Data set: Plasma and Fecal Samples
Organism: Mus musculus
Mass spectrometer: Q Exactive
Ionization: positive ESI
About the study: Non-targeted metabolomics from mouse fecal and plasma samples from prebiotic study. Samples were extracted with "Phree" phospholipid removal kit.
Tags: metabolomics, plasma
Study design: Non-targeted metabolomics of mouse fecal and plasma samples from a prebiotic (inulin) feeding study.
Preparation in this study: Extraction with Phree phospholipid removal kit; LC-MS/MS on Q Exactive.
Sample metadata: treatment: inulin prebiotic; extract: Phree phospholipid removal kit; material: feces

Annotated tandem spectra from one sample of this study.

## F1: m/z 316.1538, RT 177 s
316.1539/100[precursor] 102.0919/34[C5H12NO+] 270.1492/28[C17H20NO2+ (CH2O2 lost)] 86.0971/28[C5H12N+] 116.0710/22[C5H10NO2+]
186.0916/22[C12H12NO+] 173.1287/10 123.1172/8[C9H15+] 199.1806/8 85.0655/6[C5H9O+]
84.0815/6[C5H10N+] 257.1502/3 227.1753/2 132.1024/2[C6H14NO2+] 109.0290/2[C6H5O2+]
81.0706/2[C6H9+] 201.1391/2 130.0866/2[C6H12NO2+] 129.1026/2 298.1632/2
203.1394/2 98.0607/2[C5H8NO+] 201.1230/2 128.1072/2[C7H14NO+] 85.0291/2[C4H5O2+]
115.0394/1[C5H7O3+] 110.0717/1 84.0449/1[C4H6NO+]
Best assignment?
Ion formula C18H22NO4+; adduct and structure open.

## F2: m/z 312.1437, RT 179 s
294.1338/100[C15H20NO5+ (H2O lost)] 105.0704/58[C8H9+] 276.1233/56[C15H18NO4+ (2 H2O lost)] 312.1454/38[precursor] 200.1073/8[C13H14NO+]
110.0718/6 195.0766/6 86.0971/6[C5H12N+] 84.0815/6[C5H10N+] 111.0445/5[C6H7O2+]
134.0965/4[C9H12N+] 116.0712/4[C5H10NO2+] 174.0915/4 156.0767/3
Which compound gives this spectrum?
Ion C15H22NO6+, likely [M+H]+ of C15H21NO6; structure open.

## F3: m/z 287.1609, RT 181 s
158.1178/100[C8H16NO2+] 287.1624/70[precursor] 166.1228/51[C10H16NO+] 269.1501/47[C13H21N2O4+ (H2O lost)] 184.1334/36[C10H18NO2+]
84.0450/30[C4H6NO+] 88.0399/27[C3H6NO2+] 187.0715/25[C7H11N2O4+] 112.1125/15[C7H14N+] 199.0716/11[C8H11N2O4+ (C5H12O lost)]
102.0555/10[C4H8NO2+] 96.0449/8[C5H6NO+] 76.0400/8[C2H6NO2+] 116.0711/7[C5H10NO2+] 138.1278/7[C9H16N+]
86.0970/7[C5H12N+] 98.0606/5[C5H8NO+] 171.0766/4[C7H11N2O3+] 83.0862/4[C6H11+] 105.0704/4
241.1550/4 223.1442/3 117.0745/3
Best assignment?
Ion formula C13H23N2O5+; adduct and structure open.

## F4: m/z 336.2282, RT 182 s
206.1178/100[C12H16NO2+] 336.2282/92[precursor] 319.2018/23[C18H27N2O3+ (NH3 lost)] 86.0971/20[C5H12N+] 107.0496/12[C7H7O+]
120.0811/11[C8H10N+] 144.0657/10[C6H10NO3+] 84.0814/10[C5H10N+] 114.0918/10[C6H12NO+] 233.1646/8[C14H21N2O+]
318.1897/6 146.0603/5[C9H8NO+] 116.0709/5[C5H10NO2+] 149.0601/4[C9H9O2+] 143.1178/4[C7H15N2O+]
237.1231/4[C12H17N2O3+ (C6H13N lost)] 276.1338/4 239.1002/4 129.1026/4 100.0764/4
98.0605/4 177.1029/3
Annotation?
Ion C18H30N3O3+, likely [M+H]+ of C18H29N3O3; structure open.

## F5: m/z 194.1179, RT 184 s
194.1178/100[precursor] 124.0396/29[C6H6NO2+ (C5H10 lost)] 131.0858/28[C10H11+ (CH5NO2 lost)] 148.1122/23[C10H14N+ (CH2O2 lost)] 138.0552/19[C7H8NO2+ (C4H8 lost)]
152.0708/17[C8H10NO2+ (C3H6 lost)] 91.0549/15[C7H7+] 166.0865/13[C9H12NO2+ (C2H4 lost)] 87.0447/8[C4H7O2+] 76.0401/8[C2H6NO2+]
177.0549/8 150.1281/7[C10H16N+ (CO2 lost)] 108.0449/6[C6H6NO+ (C5H10O lost)] 136.0760/6[C8H10NO+ (C3H6O lost)] 153.0410/5
98.0608/4[C5H8NO+ (C6H8O lost)] 148.0759/4[C9H10NO+ (C2H6O lost)] 105.0705/4[C8H9+ (C3H7NO2 lost)] 145.0287/4 126.0552/4[C6H8NO2+ (C5H8 lost)]
167.1068/3[C10H15O2+ (HCN lost)] 125.0602/2[C7H9O2+ (C4H7N lost)] 109.0286/2[C6H5O2+ (C5H11N lost)] 80.0502/2[C5H6N+] 176.0702/2
84.0814/2[C5H10N+] 110.0604/2[C6H8NO+ (C5H8O lost)] 164.0704/2[C9H10NO2+ (C2H6 lost)]
Annotation?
Ion formula C11H16NO2+; adduct and structure open.

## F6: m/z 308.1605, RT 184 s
84.0815/100[C5H10N+] 262.1560/92[C14H20N3O2+ (CH2O2 lost)] 308.1605/80[precursor] 86.0971/37[C5H12N+] 179.0817/21[C9H11N2O2+]
244.1462/17[C14H18N3O+ (CH2O2 + H2O lost)] 211.1055/15 120.0811/11[C8H10N+] 116.0710/10[C5H10NO2+] 162.0552/10[C9H8NO2+]
234.1607/8[C13H20N3O+ (C2H2O3 lost)] 217.1343/8[C13H17N2O+ (C2H5NO3 lost)] 144.0659/7[C6H10NO3+] 280.1652/6[C14H22N3O3+ (CO lost)] 138.0529/6
130.0866/5[C6H12NO2+] 137.0607/5[C8H9O2+] 105.0705/4[C8H9+] 110.0716/4[C5H8N3+] 112.0875/4
134.0599/4 290.1435/4 166.0861/3 151.0870/3 290.1852/3
290.1047/3
Which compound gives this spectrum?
Best ion formula, uncertain: C15H22N3O4+. Another ion of the same compound would help confirm this.

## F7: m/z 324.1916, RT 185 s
324.1915/100[precursor] 165.1023/48[C9H13N2O+] 147.0918/25[C9H11N2+] 121.0763/17[C7H9N2+] 149.0710/16[C8H9N2O+]
280.1656/12[C14H22N3O3+ (C2H4O lost)] 211.1076/11[C10H15N2O3+] 211.0691/9 306.1817/4[C16H24N3O3+ (H2O lost)] 167.0816/3[C8H11N2O2+]
149.1074/3[C9H13N2+] 86.0970/3[C5H12N+] 225.1210/3 234.1603/3[C13H20N3O+ (C3H6O3 lost)] 278.1859/2[C15H24N3O2+ (CH2O2 lost)]
84.0814/2 175.0869/2
What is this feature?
Ion C16H26N3O4+, likely [M+H]+ of C16H25N3O4; structure open.

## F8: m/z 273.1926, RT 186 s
273.1921/100[precursor] 160.1082/67[C6H14N3O2+] 214.1440/51[C11H20NO3+ (CH5N3 lost)] 168.1384/19[C10H18NO+] 86.0971/16[C5H12N+]
100.0763/13[C5H10NO+] 84.0814/11[C5H10N+] 213.1600/9[C11H21N2O2+ (CH4N2O lost)] 203.0485/5 142.0975/5[C6H12N3O+]
256.1663/5[C12H22N3O3+ (NH3 lost)] 167.1549/4[C10H19N2+] 130.0864/4[C6H12NO2+] 203.0809/3 210.1606/3[C11H20N3O+ (CH5NO2 lost)]
116.0713/3[C5H10NO2+] 132.1023/3[C6H14NO2+] 210.1853/3 101.0605/2 211.1441/2
255.1726/2
Best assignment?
Ion C12H25N4O3+, likely [M+H]+ of C12H24N4O3; structure open.
Chance of each structure for C12H24N4O3 [M+H]+: 0.18 CCC(C)C(NC(=O)CCCCNC(=N)N)C(=O)O (in silico); 0.04 CC(C)CC(NC(=O)CCCCNC(=N)N)C(=O)O (in silico); 0.78 other

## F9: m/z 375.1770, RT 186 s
329.1711/100[C15H25N2O6+ (CH2O2 lost)] 170.0813/47[C8H12NO3+] 154.0500/39[C7H8NO3+] 283.1656/20[C14H23N2O4+ (C2H4O4 lost)] 86.0971/19[C5H12N+]
285.1448/18[C13H21N2O5+ (C3H6O3 lost)] 84.0814/18[C5H10N+] 216.0867/14[C9H14NO5+] 214.1441/11[C11H20NO3+] 130.0866/11[C6H12NO2+]
116.0710/10[C5H10NO2+] 321.1811/9 154.0862/8[C8H12NO2+] 189.0507/7[C6H9N2O5+] 311.1613/7[C15H23N2O5+ (CH2O2 + H2O lost)]
198.0766/6[C9H12NO4+] 120.0812/6[C8H10N+] 105.0706/6[C8H9+] 124.0761/6[C7H10NO+] 339.1919/6
147.1128/5[C6H15N2O2+] 114.0554/5[C5H8NO2+] 96.0449/5[C5H6NO+] 133.0609/4[C4H9N2O3+] 128.0711/4[C6H10NO2+]
110.0718/4 126.0556/4[C6H8NO2+] 102.0554/4[C4H8NO2+]
What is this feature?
Ion formula C16H27N2O8+; adduct and structure open. Class: Carboxylic acids and derivatives.

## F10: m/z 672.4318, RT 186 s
672.4296/100[precursor] 86.0971/99[C5H12N+] 185.1287/58[C9H17N2O2+] 157.1337/23[C8H17N2O+] 298.2124/23[C15H28N3O3+]
258.1452/23[C11H20N3O4+] 129.1026/21[C6H13N2O+] 84.0815/19[C5H10N+] 147.1131/18[C6H15N2O2+] 276.1552/17[C11H22N3O5+]
375.2239/16[C16H31N4O6+] 185.1647/14[C10H21N2O+] 253.1921/11[C14H25N2O2+] 130.0868/11[C6H12NO2+] 229.1197/8
413.2418/6 201.1246/6[C9H17N2O3+] 488.3096/6[C22H42N5O7+] 213.1606/6[C11H21N2O2+] 138.0553/6[C7H8NO2+]
116.0712/6[C5H10NO2+] 213.1243/5[C10H17N2O3+] 244.1305/5 240.1351/5[C11H18N3O3+] 284.1969/4[C14H26N3O3+]
84.0455/3 397.2833/3 310.1777/3
Identity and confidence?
Ion C31H58N7O9+, likely [M+H]+ of C31H57N7O9; structure open.

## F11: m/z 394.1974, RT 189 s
394.1961/100[precursor] 120.0812/45[C8H10N+] 86.0971/41[C5H12N+] 233.1649/19[C14H21N2O+] 189.1027/15[C11H13N2O+]
281.1135/12[C13H17N2O5+] 84.0814/11[C5H10N+] 112.0762/10[C6H10NO+] 350.1714/10[C17H24N3O5+ (C2H4O lost)] 191.0818/10[C10H11N2O2+]
110.0717/9[C5H8N3+] 219.0767/9[C11H11N2O3+] 376.1905/9 206.1176/7[C12H16NO2+] 116.0711/7[C5H10NO2+]
348.1913/6[C18H26N3O4+ (CH2O2 lost)] 261.1603/6[C15H21N2O2+] 235.1062/6 263.1020/5[C13H15N2O4+] 130.0865/5[C6H12NO2+]
217.0981/5[C12H13N2O2+] 358.1858/5 94.0656/4[C6H8N+] 106.0503/4[C3H8NO3+] 304.1661/4[C16H22N3O3+ (C3H6O3 lost)]
129.1024/3[C6H13N2O+] 126.0912/3[C7H12NO+] 251.1395/3[C13H19N2O3+]
What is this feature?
Ion C19H28N3O6+, likely [M+H]+ of C19H27N3O6; structure open.
Chance of each structure for C19H27N3O6 [M+H]+: 0.08 Leu-Phe-Asp, CC(C)CC(N)C(=O)NC(Cc1ccccc1)C(=O)NC(CC(=O)O)C(=O)O; 0.03 CC(C)CC(N)C(=O)N(C(=O)C(N)Cc1ccccc1)C(CC(=O)O)C(=O)O; 0.89 other

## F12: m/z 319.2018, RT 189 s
319.2017/100[precursor] 148.1121/15[C10H14N+] 84.0814/10[C5H10N+] 86.0970/9[C5H12N+] 130.0865/5[C6H12NO2+]
277.1912/5[C16H25N2O2+ (C2H2O lost)] 275.2122/4[C17H27N2O+ (CO2 lost)] 126.0916/3[C7H12NO+] 232.1697/2[C15H22NO+ (C3H5NO2 lost)] 301.1190/2
116.0710/2[C5H10NO2+] 128.1071/2[C7H14NO+] 211.0874/1 105.0704/1[C8H9+] 110.0717/1
120.0811/1[C8H10N+] 301.1879/1 132.1019/1[C6H14NO2+] 129.1024/1[C6H13N2O+] 172.0966/1[C8H14NO3+]
160.1329/1[C8H18NO2+] 216.1753/1[C15H22N+] 132.0292/1 273.1965/1[C17H25N2O+ (CH2O2 lost)] 231.1864/1[C15H23N2+ (C3H4O3 lost)]
88.0398/1[C3H6NO2+] 84.0450/1[C4H6NO+] 85.0653/1[C5H9O+]
What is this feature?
Ion C18H27N2O3+, likely [M+H]+ of C18H26N2O3; structure open.
